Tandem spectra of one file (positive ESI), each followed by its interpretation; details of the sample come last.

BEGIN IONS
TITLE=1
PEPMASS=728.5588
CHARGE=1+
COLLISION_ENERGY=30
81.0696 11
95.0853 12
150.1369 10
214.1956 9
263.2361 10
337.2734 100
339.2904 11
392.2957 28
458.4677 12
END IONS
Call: The ion is C41H79NO7P+. Class: Glycerophospholipids. Eluted at 949 s.
Annotated peaks: 81.0696 C6H9+ | 95.0853 C7H11+ | 263.2361 C18H31O+ | 337.2734 C21H37O3+

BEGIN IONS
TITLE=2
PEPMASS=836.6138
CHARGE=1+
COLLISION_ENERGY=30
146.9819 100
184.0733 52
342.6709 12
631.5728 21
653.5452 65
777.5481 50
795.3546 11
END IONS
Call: Lipid PC 38:2 (C46H88NO8P, [M+Na]+); chains and positions are not fixed. Another ion of the same compound would help confirm this. Eluted at 948 s.
Annotated peaks: 146.9819 C2H5NaO4P+

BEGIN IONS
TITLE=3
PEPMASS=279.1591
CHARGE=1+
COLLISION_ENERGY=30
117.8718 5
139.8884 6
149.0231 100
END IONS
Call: The ion is C16H23O4+. Class: Benzene and substituted derivatives. Eluted at 952 s.
Annotated peaks: 149.0231 C8H5O3+ loss of C8H18O
Structure candidates for C16H22O4 [M+H]+, most likely first: Dibutyl phthalate, CCCCOC(=O)c1ccccc1C(=O)OCCCC, p=0.26 | Diisobutyl phthalate, CC(C)COC(=O)c1ccccc1C(=O)OCC(C)C, p=0.06 | Octyl hydrogen phthalate, CCCCCCCCOC(=O)c1ccccc1C(=O)O, p=0.05 | something else, p=0.63

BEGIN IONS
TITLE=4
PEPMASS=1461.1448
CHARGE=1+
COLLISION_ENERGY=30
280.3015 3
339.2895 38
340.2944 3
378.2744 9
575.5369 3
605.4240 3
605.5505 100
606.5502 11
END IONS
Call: No confident match or formula. Eluted at 951 s.

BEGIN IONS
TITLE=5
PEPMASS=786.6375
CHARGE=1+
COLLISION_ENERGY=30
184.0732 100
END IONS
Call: The ion is C45H89NO7P+. Class: Glycerophospholipids. Eluted at 950 s.
Annotated peaks: 184.0732 C5H15NO4P+

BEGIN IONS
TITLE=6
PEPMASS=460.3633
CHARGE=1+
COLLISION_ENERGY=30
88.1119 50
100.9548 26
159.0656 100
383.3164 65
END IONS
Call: The ion is C25H50NO6+. Eluted at 953 s.
Annotated peaks: 159.0656 C7H11O4+

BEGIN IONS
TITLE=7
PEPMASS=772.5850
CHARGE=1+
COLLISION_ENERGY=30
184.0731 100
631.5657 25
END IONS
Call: The ion is C43H83NO8P+. Class: Glycerophospholipids. Eluted at 951 s.
Annotated peaks: 184.0731 C5H15NO4P+ | 631.5657 C41H75O4+ loss of C2H8NO4P

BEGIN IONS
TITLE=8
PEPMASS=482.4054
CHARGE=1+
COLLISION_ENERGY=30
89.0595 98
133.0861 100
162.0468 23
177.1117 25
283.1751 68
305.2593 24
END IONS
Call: C25H56NO7+; most likely C25H52O7 as [M+NH4]+. No structure assigned. Class: Organooxygen compounds. Eluted at 950 s.
Annotated peaks: 283.1751 C12H27O7+ loss of C13H29N
Structure candidates for C25H52O7 [M+NH4]+, most likely first: CCCCCCCCCCCCCOCCOCCOCCOCCOCCOCCO, p=0.28 | CCCCCCCCCCCC(C)OCCOCCOCCOCCOCCOCCO (in silico), p=0.06 | something else, p=0.66

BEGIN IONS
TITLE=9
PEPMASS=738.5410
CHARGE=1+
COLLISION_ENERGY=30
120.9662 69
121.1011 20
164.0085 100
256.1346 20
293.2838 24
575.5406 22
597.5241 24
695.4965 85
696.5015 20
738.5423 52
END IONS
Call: The ion is C40H78NNaO7P+. Class: Glycerophospholipids. Eluted at 952 s.
Annotated peaks: 121.1011 C9H13+ | 164.0085 C2H8NNaO4P+ | 293.2838 C20H37O+ | 695.4965 C38H73NaO7P+ loss of C2H5N | 738.5423 C40H78NNaO7P+ precursor

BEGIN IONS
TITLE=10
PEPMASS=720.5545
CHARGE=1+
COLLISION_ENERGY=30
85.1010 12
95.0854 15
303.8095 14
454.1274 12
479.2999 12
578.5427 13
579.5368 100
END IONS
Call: phosphatidylethanolamine; PE 34:0; C39H78NO8P; [M+H]+. Eluted at 952 s.
Annotated peaks: 85.1010 C6H13+ | 95.0854 C7H11+

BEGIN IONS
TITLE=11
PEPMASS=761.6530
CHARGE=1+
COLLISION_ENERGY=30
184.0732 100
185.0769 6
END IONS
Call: Level 3: SM 38:0;O2 | C43H89N2O6P | [M+H]+. Eluted at 952 s.
Annotated peaks: 184.0732 C5H15NO4P+

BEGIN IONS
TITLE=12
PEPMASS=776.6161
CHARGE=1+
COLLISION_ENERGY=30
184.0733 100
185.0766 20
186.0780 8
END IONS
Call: PC 35:0, C43H86NO8P, [M+H]+; phosphatidylcholine by its class-specific fragments. Eluted at 949 s.
Annotated peaks: 184.0733 C5H15NO4P+

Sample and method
Mass spectrometer: Thermo Orbitrap ID-X Tribrid
Study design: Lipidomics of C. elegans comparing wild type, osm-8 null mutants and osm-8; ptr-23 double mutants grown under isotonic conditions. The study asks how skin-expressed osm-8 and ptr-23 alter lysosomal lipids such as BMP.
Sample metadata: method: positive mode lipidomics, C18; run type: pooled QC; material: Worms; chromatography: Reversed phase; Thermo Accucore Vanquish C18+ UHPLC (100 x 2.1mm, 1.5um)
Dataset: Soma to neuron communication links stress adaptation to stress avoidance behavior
